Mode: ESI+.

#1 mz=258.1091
over 50%: 258.1074 [C8H21NO6P+ precursor] 124.9989 [C2H6O4P+ loss of C6H15NO2] 184.0728 [C5H15NO4P+ loss of C3H6O2]
15 to 50%: 104.1061 [C5H14NO+ loss of C3H7O5P] 97.0287 86.0964 [C5H12N+ loss of C3H9O6P]
4 to 15%: 98.9833 [H4O4P+ loss of C8H17NO2] 166.0635 [C5H13NO3P+ loss of C3H8O3] 139.0509 132.0763 169.0585 240.0998 90.0542 151.0505 98.0321
-> C8H20NO6P, [M+H]+: Glycero-3-phosphocholine or an isomer (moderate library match). C[N+](C)(C)CCOP(=O)([O-])OCC(O)CO The isomer LPE O-3:0 (CCCOCC(O)COP(=O)(O)OCCN) fits about as well. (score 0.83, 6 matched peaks). Retention time: 0.3 min.

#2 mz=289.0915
over 50%: 127.0384 [C6H7O3+ loss of C6H10O5]
15 to 50%: 109.0282 [C6H5O2+ loss of C6H12O6]
4 to 15%: 99.0428 [C5H7O2+ loss of C7H10O6] 97.0277 [C5H5O2+ loss of C7H12O6] 85.0285 [C4H5O2+] 81.0341 [C5H5O+] 151.0386 [C8H7O3+ loss of C4H10O5] 128.0398 135.0433 [C8H7O2+ loss of C4H10O6] 109.0068 110.0309
up to 4%: 139.0350 223.0567 145.0475 137.0602
-> Ion formula C12H17O8+; adduct and structure open. Estimated probability 1.00. Retention time: 0.3 min.

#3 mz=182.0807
over 50%: 91.0536 [C7H7+ benzyl/tropylium] 119.0484 [C8H7O+ loss of CH5NO2] 136.0748 [C8H10NO+ tyrosine immonium] 123.0432 [C7H7O2+ loss of C2H5NO] 95.0489 [C6H7O+ (piece *c1ccc(O)cc1)]
15 to 50%: 107.0486 [C7H7O+ hydroxybenzyl] 105.0435
4 to 15%: 118.0639 [C8H8N+ loss of CH2O2 + H2O] 92.0576 77.0382 [C6H5+ phenyl] 103.0530 [C8H7+ loss of CH5NO3] 120.0514 147.0421 [C9H7O2+ loss of H2O + NH3] 137.0791
up to 4%: 109.0647 [C7H9O+ (piece *Cc1ccc(O)cc1)] 124.0458 108.0526 121.0611 165.0518 117.0570 94.0411 94.0688 107.0195 113.9643 182.0792 [C9H12NO3+ precursor]
-> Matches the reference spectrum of Tyrosine. Formula C9H11NO3, ion [M+H]+, structure NC(Cc1ccc(O)cc1)C(=O)O. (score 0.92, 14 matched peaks). Retention time: 0.4 min.

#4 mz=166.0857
over 50%: 120.0801 [C8H10N+ phenylalanine immonium] 103.0536 [C8H7+ loss of CH5NO2]
4 to 15%: 105.0439 121.0831 91.0542 [C7H7+ benzyl/tropylium] 95.0487 [C6H7O+ loss of C3H5NO] 93.0697 [C7H9+ (piece *Cc1ccccc1)] 104.0568 79.0544 [C6H7+ (piece *c1ccccc1)]
up to 4%: 77.0385 107.0483 118.0646 [C8H8N+ loss of CH4O2] 119.0716 102.0451
-> Phenylalanine, C9H11NO2, [M+H]+, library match (level 2). SMILES NC(Cc1ccccc1)C(=O)O. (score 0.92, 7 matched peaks). Retention time: 0.5 min.

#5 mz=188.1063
over 50%: 160.0751 [C10H10NO+ loss of C2H4]
4 to 15%: 145.0872 188.1069 [C12H14NO+ precursor] 131.0718 132.0795 [C9H10N+ loss of C3H4O] 161.0785 117.0562 159.0677
up to 4%: 130.0665 162.0540 144.0818 146.0921 145.0514 133.0821 173.0828
-> Ion C12H14NO+, likely [M+H]+ of C12H13NO; structure open. Estimated probability 0.71. Retention time: 3.5 min.
Chance of each structure: 6-ethoxy-2-methylquinoline, CCOc1ccc2nc(C)ccc2c1 as [M+H]+: 17%; CCOc1ccc2c(ccc[n+]2C)c1 as [M]+ (in silico): 10%; 6-ethoxy-2-methylisoquinolin-2-ium, CCOc1ccc2c[n+](C)ccc2c1 as [M]+: 4%; something else: 69%

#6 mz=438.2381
over 50%: 147.0430 [C9H7O2+ coumaroyl acylium] 204.1011 [C12H14NO2+ (piece *CCCNC(=O)C=Cc1ccc(O)cc1)]
15 to 50%: 292.2010 [C16H26N3O2+ loss of C9H6O2] 275.1747 [C16H23N2O2+ loss of C9H9NO2] 148.0469
4 to 15%: 205.1048 203.1183 [C12H15N2O+] 438.2368 [C25H32N3O4+ precursor] 293.2018 221.1294 [C12H17N2O2+ (piece *NCCCNC(=O)C=Cc1ccc(O)cc1)] 218.1129 119.0477 [C8H7O+ (piece *C=Cc1ccc(O)cc1)] 202.1237
-> [M+H]+ of Dicoumaroyl Spermidine (C25H31N3O4); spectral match. O=C(C=Cc1ccc(O)cc1)NCCCCNCCCNC(=O)C=Cc1ccc(O)cc1. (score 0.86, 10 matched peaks). Retention time: 3.8 min.

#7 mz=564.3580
over 50%: 133.0859 [C6H13O3+] 89.0584 [C4H9O2+]
15 to 50%: 177.1129 [C8H17O4+] 547.3333 [C24H51O13+ loss of NH3] 134.0887 562.2847
4 to 15%: 548.3347 120.0851
-> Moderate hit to dodecaethylene glycol, OCCOCCOCCOCCOCCOCCOCCOCCOCCOCCOCCOCCO; C24H50O13 as [M+NH4]+. The formula is firmer than the structure. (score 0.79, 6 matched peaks). Retention time: 3.8 min.

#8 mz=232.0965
over 50%: 158.0596 [C10H8NO+ loss of C3H6O2] 204.1015 [C12H14NO2+ loss of CO] 186.0911 [C12H12NO+ loss of CH2O2]
15 to 50%: 130.0641 [C9H8N+ loss of C4H6O3] 103.0522
4 to 15%: 188.1023 131.0674 187.0945 159.0609 174.0914 [C11H12NO+ loss of C2H2O2] 205.1054 176.1074 [C11H14NO+ loss of C2O2] 131.0480 [C9H7O+ loss of C4H7NO2] 160.0682 202.0887 148.0818 216.1010
up to 4%: 190.1220 140.0506
-> Ion C13H14NO3+, likely [M+H]+ of C13H13NO3; structure open. Likely class: Quinolines and derivatives. Estimated probability 0.94. Retention time: 3.9 min.

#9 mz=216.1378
over 50%: 201.1145 173.0825 172.0755 [C11H10NO+ loss of C3H8]
15 to 50%: 186.0906 [C12H12NO+ loss of C2H6] 145.0876 188.1068 [C12H14NO+ loss of C2H4] 157.0882
4 to 15%: 144.0798 [C10H10N+ loss of C4H8O] 202.1179 216.1375 [C14H18NO+ precursor] 174.0891 [C11H12NO+ loss of C3H6] 159.1024 146.0596 [C9H8NO+ loss of C5H10] 147.0662 158.0935 187.0956
up to 4%: 148.0754 160.0737 175.0977 190.0860 146.0923 189.1079 200.1069 190.1210 134.0588 161.0811 133.0512 189.0790 162.0908 156.0799 160.1112 203.1234 176.1057 158.0657
-> Ion formula C14H18NO+; adduct and structure open. Estimated probability 0.98. Retention time: 3.9 min.

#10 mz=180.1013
over 50%: 110.0594 [C6H8NO+ loss of C4H6O]
15 to 50%: 138.0895 [C8H12NO+ loss of C2H2O]
4 to 15%: 180.1013 [C10H14NO2+ precursor] 109.0522 93.0308 152.0658 111.0424 [C6H7O2+ loss of C4H7N] 92.0494 [C6H6N+ loss of C4H8O2] 110.0343 111.0601
up to 4%: 122.0626 134.0567 137.0782 150.0886 65.0403 121.0373 93.0570
-> Ion C10H14NO2+, likely [M+H]+ of C10H13NO2; structure open. Estimated probability 0.92. Retention time: 4.0 min.
Chance of each structure for C10H13NO2 [M+H]+: phenacetin, CCOc1ccc(NC(C)=O)cc1: 34%; something else: 66%

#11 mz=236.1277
over 50%: 204.1017 [C12H14NO2+ loss of CH4O] 201.1141 164.1066 [C10H14NO+ loss of C3H4O2]
15 to 50%: 136.0744 [C8H10NO+ loss of C5H8O2] 189.0775 173.0832 172.0749 [C11H10NO+ loss of C2H8O2] 186.0896 [C12H12NO+ loss of CH6O2] 160.0753 [C10H10NO+ loss of C3H8O2] 221.1029 162.0886 175.0984 176.1062 [C11H14NO+ loss of C2H4O2] 188.1058 [C12H14NO+ loss of CH4O2] 148.1096 161.0818 218.1536
4 to 15%: 145.0895 190.0844 [C11H12NO2+ loss of C2H6O] 150.0923 205.1053 148.0737 [C9H10NO+ loss of C4H8O2] 192.1000 [C11H14NO2+ loss of C2H4O] 202.1192 174.0907 [C11H12NO+ loss of C2H6O2] 216.1393 144.0818 203.0910 146.0952 [C10H12N+ loss of C3H6O3] 187.0991 178.0848 [C10H12NO2+ loss of C3H6O] 160.1105 [C11H14N+ loss of C2H4O3] 134.0987 137.0822 218.1158 [C13H16NO2+ loss of H2O] 177.0795
-> Ion C13H18NO3+, likely [M+H]+ of C13H17NO3; structure open. Estimated probability 0.82. Retention time: 4.0 min.

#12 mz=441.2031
over 50%: 177.0539 [C10H9O3+]
15 to 50%: 145.0275 [C9H5O2+]
4 to 15%: 178.0566 265.1556 149.0587 [C9H9O2+] 117.0320 [C8H5O+]
up to 4%: 218.1511 146.0291 177.0094 248.1257 [C14H18NO3+ loss of C10H11NO3] 425.2064
-> Formula C24H28N2O6, ion [M+H]+. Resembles Diferuloyl putrescine (COc1cc(C=CC(=O)NCCCCNC(=O)C=Cc2ccc(O)c(OC)c2)ccc1O) but not peak for peak; possibly an isomer. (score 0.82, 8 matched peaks). Retention time: 4.5 min.

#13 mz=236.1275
over 50%: 190.0856 [C11H12NO2+ loss of C2H6O]
15 to 50%: 218.1160 [C13H16NO2+ loss of H2O] 147.0687 164.0697 [C9H10NO2+ loss of C4H8O] 162.0893 [C10H12NO+ loss of C3H6O2] 136.0753 [C8H10NO+ loss of C5H8O2] 175.0623 161.0830 148.0753 [C9H10NO+ loss of C4H8O2] 108.0434 [C6H6NO+ loss of C7H12O2]
4 to 15%: 146.0582 [C9H8NO+ loss of C4H10O2] 188.0688 [C11H10NO2+ loss of C2H8O] 172.0765 190.1207 [C12H16NO+ loss of CH2O2] 176.1053 [C11H14NO+ loss of C2H4O2] 173.0836 203.0923 149.0800 145.0625 219.1193 178.1171 145.0861 [C7H13O3+ loss of C6H5N] 218.1511 144.0816 [C10H10N+ loss of C3H8O3] 189.0759 160.0746 [C10H10NO+ loss of C3H8O2] 163.0946 174.0887 135.0797 [C9H11O+ loss of C4H7NO2] 176.0695 [C10H10NO2+ loss of C3H8O] 201.1156 133.0467 148.0350 174.0546 [C10H8NO2+ loss of C3H10O] 191.0876 175.0971
-> Ion C13H18NO3+, likely [M+H]+ of C13H17NO3; structure open. Estimated probability 0.94. Retention time: 4.8 min.

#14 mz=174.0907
over 50%: 174.0907 [C11H12NO+ precursor]
15 to 50%: 159.0671 130.0649 [C9H8N+ loss of C2H4O] 131.0719 143.0720 158.0948 157.0883 146.0955 [C10H12N+ loss of CO] 146.0588 [C9H8NO+ loss of C2H4] 144.0794 [C10H10N+ loss of CH2O] 133.0513
4 to 15%: 156.0809 [C11H10N+ loss of H2O] 158.0722 160.0742 [C10H10NO+ loss of CH2] 128.0611 129.0690 [C10H9+ loss of CH3NO] 148.0750 [C9H10NO+ loss of C2H2] 145.0883 115.0540 [C9H7+ loss of C2H5NO] 157.0646 [C11H9O+ loss of NH3] 172.1117 132.0780 159.1015 155.0605 103.0538 [C8H7+ loss of C3H5NO] 118.0637 [C8H8N+ loss of C3H4O]
up to 4%: 117.0564 120.0798 [C8H10N+ loss of C3H2O] 141.0675 116.0603 147.0660 105.0700 [C8H9+ loss of C3H3NO] 142.0700 91.0541 [C7H7+ loss of C4H5NO] 172.0748 119.0707
-> Ion formula C11H12NO+; adduct and structure open. Estimated probability 0.94. Retention time: 4.8 min.

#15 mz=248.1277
over 50%: 176.0696 [C10H10NO2+ loss of C4H8O] 177.0775 190.0851 [C11H12NO2+ loss of C3H6O] 188.1066 [C12H14NO+ loss of C2H4O2]
15 to 50%: 202.0852 [C12H12NO2+ loss of C2H6O] 220.0959 [C12H14NO3+ loss of C2H4] 162.0907 [C10H12NO+ loss of C4H6O2] 160.0745 [C10H10NO+ loss of C4H8O2] 202.1223 163.0612 148.0747 [C9H10NO+ loss of C5H8O2] 174.0896 [C11H12NO+ loss of C3H6O2] 178.0840 [C10H12NO2+ loss of C4H6O] 150.0897 [C9H12NO+ loss of C5H6O2] 161.0809 204.0643 [C11H10NO3+ loss of C3H8] 190.1209 [C12H16NO+ loss of C2H2O2] 189.0769 205.0729 132.0801 [C9H10N+ loss of C5H8O3] 205.1083 192.1013 [C11H14NO2+ loss of C3H4O] 218.0798 [C12H12NO3+ loss of C2H6] 129.0692 [C10H9+ loss of C4H9NO3] 248.1266 [C14H18NO3+ precursor] 246.1858
4 to 15%: 149.0821 162.0536 [C9H8NO2+ loss of C5H10O] 147.0668 203.1259 189.1117 107.0722 187.0623 138.0896 [C8H12NO+ loss of C6H6O2] 146.0970 [C10H12N+ loss of C4H6O3] 120.0800 [C8H10N+ loss of C6H8O3]
-> Ion C14H18NO3+, likely [M+H]+ of C14H17NO3; structure open. Estimated probability 0.84. Retention time: 5.1 min.

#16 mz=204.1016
over 50%: 204.1008 [C12H14NO2+ precursor] 174.0908 [C11H12NO+ loss of CH2O]
15 to 50%: 189.0784 161.0822 176.1070 [C11H14NO+ loss of CO] 202.1228
4 to 15%: 158.0947 [C11H12N+ loss of CH2O2] 145.0894 146.0970 [C10H12N+ loss of C2H2O2] 162.0902 [C10H12NO+ loss of C2H2O] 159.0656 134.0950 [C9H12N+ loss of C3H2O2] 175.0941 135.1028 131.0718 160.0766 159.0991 132.0833
up to 4%: 190.0838 148.1093 173.0818 133.0488 188.1075 137.0596 143.0707 107.0723 133.0893 147.1030 188.0666 187.0856 202.0898 120.0821 144.0788 91.0539 157.0891 158.0669
-> Ion formula C12H14NO2+; adduct and structure open. Estimated probability 0.99. Retention time: 5.2 min.

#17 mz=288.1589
over 50%: 218.1538 [C14H20NO+ loss of C3H2O2] 260.1637 [C16H22NO2+ loss of CO] 202.1210
15 to 50%: 244.1322 [C15H18NO2+ loss of C2H4O] 242.1534 [C16H20NO+ loss of CH2O2] 201.1161 242.2489 201.0555 [C12H9O3+ loss of C5H13N] 174.0907 [C11H12NO+ loss of C6H10O2] 245.1414 176.1068 [C11H14NO+ loss of C6H8O2] 189.1125 246.1121 [C14H16NO3+ loss of C3H6]
4 to 15%: 219.1596 230.1189 115.0530 [C9H7+ loss of C8H15NO3] 148.0741 [C9H10NO+ loss of C8H12O2] 188.1054 [C12H14NO+ loss of C5H8O2] 261.1668 135.0447 [C8H7O2+ loss of C9H15NO] 200.1076 [C13H14NO+ loss of C4H8O2] 203.1257 243.1579 214.1211 [C14H16NO+ loss of C3H6O2] 206.1190 190.1235 [C12H16NO+ loss of C5H6O2] 217.1449 216.1020 [C13H14NO2+ loss of C4H8O] 246.1464 143.0462 189.0769 231.1249 242.1197 288.1632 204.1016 [C12H14NO2+ loss of C5H8O] 190.0830
-> Ion formula C17H22NO3+; adduct and structure open. Estimated probability 0.99. Retention time: 5.8 min.

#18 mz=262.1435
over 50%: 201.1143
15 to 50%: 244.1326 [C15H18NO2+ loss of H2O] 216.1007 [C13H14NO2+ loss of C2H6O]
4 to 15%: 202.1175 173.0829 188.1074 [C12H14NO+ loss of C3H6O2] 216.1366 [C14H18NO+ loss of CH2O2] 245.1344
up to 4%: 262.1442 [C15H20NO3+ precursor] 174.0897 187.0977 145.0889 218.1542 189.1159 144.0818 203.1183 217.1060 172.0742 233.1043 186.0922 218.1200 176.1054 175.0973 246.1344 159.1018 161.0938 217.1422
-> Ion C15H20NO3+, likely [M+H]+ of C15H19NO3; structure open. Estimated probability 0.95. Retention time: 6.5 min.
Chance of each structure for C15H19NO3 [M+H]+: CCN(CC)c1ccc2c(C)c(CO)c(=O)oc2c1: 22%; something else: 78%

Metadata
Source given for the study: food metagenome
MS platform: maXis
Run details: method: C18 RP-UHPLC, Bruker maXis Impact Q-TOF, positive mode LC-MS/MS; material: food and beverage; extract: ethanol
Dataset: Global Foodomics dataset 3500
Tags: food
